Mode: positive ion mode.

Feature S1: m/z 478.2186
478.219	919	C23H32N3O8+ precursor
461.190	434	C23H29N2O8+ (NH3 lost)
460.208	411	C23H30N3O7+ (H2O lost)
442.197	149	C23H28N3O6+ (2 H2O lost)
432.213	359	C22H30N3O6+ (CH2O2 lost)
414.202	678	C22H28N3O5+ (CH2O2 + H2O lost)
396.192	154	C22H26N3O4+ (CH6O4 lost)
394.234	195	C20H32N3O5+ (C3O3 lost)
379.150	881	C18H23N2O7+ (C5H9NO lost)
364.186	230	C18H26N3O5+
347.160	554	C18H23N2O5+
333.145	999	C17H21N2O5+
316.137	118
315.134	773	C17H19N2O4+
301.154	181	C17H21N2O3+
277.155	134	C15H21N2O3+
190.086	100	C11H12NO2+
129.102	178	C6H13N2O+
120.081	163
116.071	179	C5H10NO2+
110.071	125	C5H8N3+
100.076	155	C5H10NO+
Interpretation: Likely formula C23H31N3O8 ([M+H]+, ion C23H32N3O8+). It comes off at 2.2 min.

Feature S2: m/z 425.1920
407.181	68	C20H27N2O7+ (H2O lost)
390.174	137
389.171	999	C20H25N2O6+ (2 H2O lost)
371.161	47	C20H23N2O5+ (3 H2O lost)
342.153	55
341.150	424	C19H21N2O4+ (CH8O4 lost)
264.123	47	C14H18NO4+
263.139	120	C14H19N2O3+
244.097	28
213.123	30
196.097	31
120.081	24
116.071	51	C5H10NO2+
Interpretation: Likely formula C20H28N2O8 ([M+H]+, ion C20H29N2O8+). Class: Carboxylic acids and derivatives. It comes off at 2.2 min.
Candidates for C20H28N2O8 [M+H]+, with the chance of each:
- O=C(O)C(Cc1ccccc1)NC(=O)C1CCCN1CC(=O)C(O)C(O)C(O)CO (in silico): 0.07
- O=C(O)C(Cc1ccccc1)NC(=O)C1CCCN1CC1(O)OC(CO)C(O)C1O (in silico): 0.06
- none of these: 0.87

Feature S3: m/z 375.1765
358.150	32
334.193	50
314.160	45	C15H24NO6+ (CH3NO2 lost)
312.144	65	C15H22NO6+ (CH5NO2 lost)
284.113	36
276.167	32
238.107	128	C12H16NO4+
228.123	157	C11H18NO4+
226.095	50
225.123	46	C11H17N2O3+
220.097	37
201.131	63
200.128	999	C10H18NO3+
194.118	97	C11H16NO2+
182.118	105	C10H16NO2+
148.060	537	C5H10NO4+
147.113	43	C6H15N2O2+
130.050	139	C5H8NO3+
129.102	48	C6H13N2O+
115.039	41	C5H7O3+
110.071	35
102.055	52	C4H8NO2+
Interpretation: Likely formula C16H26N2O8 ([M+H]+, ion C16H27N2O8+). It comes off at 2.2 min.
Candidates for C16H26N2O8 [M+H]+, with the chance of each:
- CC(C)CC(NC(=O)CCCC(=O)O)C(=O)NC(CCC(=O)O)C(=O)O (in silico): 0.07
- CCC(C)C(NC(=O)CCCC(=O)O)C(=O)NC(CCC(=O)O)C(=O)O (in silico): 0.03
- none of these: 0.90

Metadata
Organism: Streptomyces sp. BK561
Instrument: Q Exactive
This injection: method: C18 reverse phase, positive mode, Q Exactive; medium: R2A; strain: Streptomyces sp. BK561; material: culture supernatant; extract: methanol-water (1:1)
Data set: Populus trees 153 microbial isolates
